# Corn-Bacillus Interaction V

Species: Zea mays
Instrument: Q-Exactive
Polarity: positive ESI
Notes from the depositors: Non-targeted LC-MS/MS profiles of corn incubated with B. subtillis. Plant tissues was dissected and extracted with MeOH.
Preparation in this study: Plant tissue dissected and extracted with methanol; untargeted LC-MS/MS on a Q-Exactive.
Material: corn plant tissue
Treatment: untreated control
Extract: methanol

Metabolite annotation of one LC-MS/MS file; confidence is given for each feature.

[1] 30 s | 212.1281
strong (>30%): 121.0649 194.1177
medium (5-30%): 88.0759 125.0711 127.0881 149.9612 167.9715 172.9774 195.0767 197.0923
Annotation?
Likely formula C11H17NO3 ([M+H]+, ion C11H18NO3+).
Structure candidates for C11H17NO3 [M+H]+, most likely first: CC(NCCc1ccc(O)cc1)C(O)O 0.22; OCC(O)CNCCc1ccc(O)cc1 0.05; something else 0.73

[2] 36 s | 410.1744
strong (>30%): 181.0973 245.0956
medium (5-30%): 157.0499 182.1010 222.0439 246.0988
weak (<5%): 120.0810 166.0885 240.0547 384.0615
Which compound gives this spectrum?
Likely formula C19H27N3O5S ([M+H]+, ion C19H28N3O5S+). Class: Polypeptides.
Structure candidates for C19H27N3O5S [M+H]+, most likely first: CS(=O)CCC(NC(=O)C1CCCN1)C(=O)NC(Cc1ccccc1)C(=O)O (in silico) 0.15; CS(=O)CCC(N)C(=O)N1CCCC1C(=O)NC(Cc1ccccc1)C(=O)O (in silico) 0.05; something else 0.80

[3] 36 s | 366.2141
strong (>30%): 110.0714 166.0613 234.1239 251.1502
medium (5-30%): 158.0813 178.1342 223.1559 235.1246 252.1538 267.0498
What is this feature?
Likely formula C17H27N5O4 ([M+H]+, ion C17H28N5O4+).
Structure candidates for C17H27N5O4 [M+H]+, most likely first: CC(C)CC(N)C(=O)NC(Cc1cnc[nH]1)C(=O)N1CCCC1C(=O)O 0.47; CCC(C)C(N)C(=O)NC(Cc1cnc[nH]1)C(=O)N1CCCC1C(=O)O 0.11; something else 0.42

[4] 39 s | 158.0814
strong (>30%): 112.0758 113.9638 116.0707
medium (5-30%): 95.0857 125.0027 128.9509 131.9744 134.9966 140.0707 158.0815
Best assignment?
Composition C7H12NO3+; not identified further.
Structure candidates for C7H11NO3 [M+H]+, most likely first: Paramethadione, CCC1(C)OC(=O)N(C)C1=O 0.25; N-acetylproline, CC(=O)N1CCCC1C(=O)O 0.05; something else 0.70

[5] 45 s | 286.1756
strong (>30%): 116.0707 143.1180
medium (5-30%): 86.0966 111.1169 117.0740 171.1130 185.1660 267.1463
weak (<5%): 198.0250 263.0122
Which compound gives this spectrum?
Likely formula C13H23N3O4 ([M+H]+, ion C13H24N3O4+). Class: Carboxylic acids and derivatives.
Structure candidates for C13H23N3O4 [M+H]+, most likely first: Gly-Leu-Pro, CC(C)CC(NC(=O)CN)C(=O)N1CCCC1C(=O)O 0.14; Ala-Val-Pro, CC(N)C(=O)NC(C(=O)N1CCCC1C(=O)O)C(C)C 0.09; Gly-Ile-Pro, CCC(C)C(NC(=O)CN)C(=O)N1CCCC1C(=O)O 0.06; CC(C)CC(N)C(=O)NCC(=O)N1CCCC1C(=O)O 0.06; Val-Ala-Pro, CC(NC(=O)C(N)C(C)C)C(=O)N1CCCC1C(=O)O 0.03; something else 0.62

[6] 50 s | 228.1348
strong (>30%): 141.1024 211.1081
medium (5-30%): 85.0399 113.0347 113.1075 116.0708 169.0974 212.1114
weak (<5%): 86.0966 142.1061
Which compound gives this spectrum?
Likely formula C10H17N3O3 ([M+H]+, ion C10H18N3O3+). Class: Carboxylic acids and derivatives.
Structure candidates for C10H17N3O3 [M+H]+, most likely first: Cordycedipeptide A, CCC(C)C1NC(=O)C(CC(N)=O)NC1=O 0.39; CC(C)CC1NC(=O)C(CC(N)=O)NC1=O 0.20; something else 0.41

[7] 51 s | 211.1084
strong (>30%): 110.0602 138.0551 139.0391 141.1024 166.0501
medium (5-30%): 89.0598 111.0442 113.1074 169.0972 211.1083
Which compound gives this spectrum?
Composition C10H15N2O3+; not identified further. This ion alone may not settle the call.

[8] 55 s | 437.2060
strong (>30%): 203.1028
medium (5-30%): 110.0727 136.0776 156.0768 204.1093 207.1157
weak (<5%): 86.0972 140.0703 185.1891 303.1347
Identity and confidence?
Likely formula C20H28N4O7 ([M+H]+, ion C20H29N4O7+). Class: Polypeptides.
Structure candidates for C20H28N4O7 [M+H]+, most likely first: CC(NC(=O)C(N)Cc1ccc(O)cc1)C(=O)N1CCCC1C(=O)NC(CO)C(=O)O (in silico) 0.14; CC(N)C(=O)NC(Cc1ccc(O)cc1)C(=O)N1CCCC1C(=O)NC(CO)C(=O)O (in silico) 0.03; something else 0.83

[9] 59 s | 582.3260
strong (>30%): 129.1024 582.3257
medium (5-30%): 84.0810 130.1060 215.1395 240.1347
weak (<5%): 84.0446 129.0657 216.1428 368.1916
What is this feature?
Likely formula C26H43N7O8 ([M+H]+, ion C26H44N7O8+).
Structure candidates for C26H43N7O8 [M+H]+, most likely first: CC(C)C(NC(=O)C1CCCN1C(=O)C(CCCCN)NC(=O)C(CCC(N)=O)NC(=O)C1CCC(=O)N1)C(=O)O (in silico) 0.21; something else 0.79

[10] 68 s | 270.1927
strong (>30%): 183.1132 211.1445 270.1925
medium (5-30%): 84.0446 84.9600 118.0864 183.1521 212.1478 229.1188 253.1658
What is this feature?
Likely formula C12H23N5O2 ([M+H]+, ion C12H24N5O2+). Class: Carboxylic acids and derivatives.
Structure candidates for C12H23N5O2 [M+H]+, most likely first: cyclo(L-Leu-Arg), CC(C)CC1NC(=O)C(CCCNC(=N)N)NC1=O 0.50; CCC(C)C1NC(=O)C(CCCNC(=N)N)NC1=O (in silico) 0.06; something else 0.44

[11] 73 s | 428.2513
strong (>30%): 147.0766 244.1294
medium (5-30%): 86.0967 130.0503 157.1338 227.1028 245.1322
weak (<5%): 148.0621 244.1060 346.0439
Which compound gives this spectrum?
Likely formula C19H33N5O6 ([M+H]+, ion C19H34N5O6+). Class: Polypeptides.
Structure candidates for C19H33N5O6 [M+H]+, most likely first: CCC(C)C(NC(=O)C(C)N)C(=O)N1CCCC1C(=O)NC(CCC(N)=O)C(=O)O (in silico) 0.14; CC(C)CC(NC(=O)C(C)N)C(=O)N1CCCC1C(=O)NC(CCC(N)=O)C(=O)O (in silico) 0.09; something else 0.77

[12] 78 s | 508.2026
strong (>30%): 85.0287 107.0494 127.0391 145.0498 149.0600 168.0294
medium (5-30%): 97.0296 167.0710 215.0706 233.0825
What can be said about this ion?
Composition C21H34NO13+; not identified further. Class: Organooxygen compounds.

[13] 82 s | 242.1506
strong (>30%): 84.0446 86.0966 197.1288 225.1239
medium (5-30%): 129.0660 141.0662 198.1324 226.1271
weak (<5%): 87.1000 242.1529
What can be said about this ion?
Composition C11H20N3O3+; not identified further. Class: Carboxylic acids and derivatives. May be an in-source fragment.

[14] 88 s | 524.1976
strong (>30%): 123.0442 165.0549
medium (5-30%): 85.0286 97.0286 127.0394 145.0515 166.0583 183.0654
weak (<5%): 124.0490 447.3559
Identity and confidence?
Likely formula C21H30O14 ([M+NH4]+, ion C21H34NO14+). Class: Organooxygen compounds.
Structure candidates for C21H30O14 [M+NH4]+, most likely first: Perseitol Heptaacetate, CC(=O)OCC(OC(C)=O)C(OC(C)=O)C(OC(C)=O)C(OC(C)=O)C(COC(C)=O)OC(C)=O 0.14; something else 0.86

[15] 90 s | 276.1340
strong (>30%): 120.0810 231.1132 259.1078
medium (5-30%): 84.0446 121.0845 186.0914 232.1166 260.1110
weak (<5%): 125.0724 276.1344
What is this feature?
Composition C14H18N3O3+; not identified further. Class: Carboxylic acids and derivatives.
Structure candidates for C14H17N3O3 [M+H]+, most likely first: Cyclo(S-Phe-S-Gln), NC(=O)CCC1NC(=O)C(Cc2ccccc2)NC1=O 0.30; something else 0.70

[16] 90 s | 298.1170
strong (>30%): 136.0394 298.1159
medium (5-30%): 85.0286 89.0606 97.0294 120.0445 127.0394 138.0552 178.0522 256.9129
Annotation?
Composition C14H17N3NaO3+; not identified further. Class: Carboxylic acids and derivatives. This ion alone may not settle the call.

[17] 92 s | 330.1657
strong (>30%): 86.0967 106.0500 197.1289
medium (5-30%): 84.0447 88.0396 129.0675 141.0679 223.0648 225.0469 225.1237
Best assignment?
Composition C14H24N3O6+; not identified further. Class: Carboxylic acids and derivatives.
Structure candidates, most likely first: Glu-Leu-Ser, CC(C)CC(NC(=O)C(N)CCC(=O)O)C(=O)NC(CO)C(=O)O as [M+H-H2O]+ 0.12; CC(C)CC(NC(=O)C1CCC(=O)N1)C(=O)NC(CO)C(=O)O as [M+H]+ (in silico) 0.07; Glu-Ile-Ser, CCC(C)C(NC(=O)C(N)CCC(=O)O)C(=O)NC(CO)C(=O)O as [M+H-H2O]+ 0.04; something else 0.77

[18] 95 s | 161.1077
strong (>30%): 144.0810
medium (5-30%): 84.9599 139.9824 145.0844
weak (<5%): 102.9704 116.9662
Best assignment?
Likely formula C10H12N2 ([M+H]+, ion C10H13N2+). Class: Indoles and derivatives.
Structure candidates for C10H12N2 [M+H]+, most likely first: Tryptamine, NCCc1c[nH]c2ccccc12 0.38; 1-(1H-indol-3-yl)ethanamine, CC(N)c1c[nH]c2ccccc12 0.03; something else 0.59

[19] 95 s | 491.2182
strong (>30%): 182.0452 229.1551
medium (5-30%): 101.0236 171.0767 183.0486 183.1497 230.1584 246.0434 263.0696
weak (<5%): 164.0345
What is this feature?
Composition C20H35N4O8S+; not identified further. Class: Polypeptides.

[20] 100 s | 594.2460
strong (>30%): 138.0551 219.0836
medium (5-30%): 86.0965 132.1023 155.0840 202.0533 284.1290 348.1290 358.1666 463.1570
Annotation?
Likely formula C23H39N5O11S ([M+H]+, ion C23H40N5O11S+).
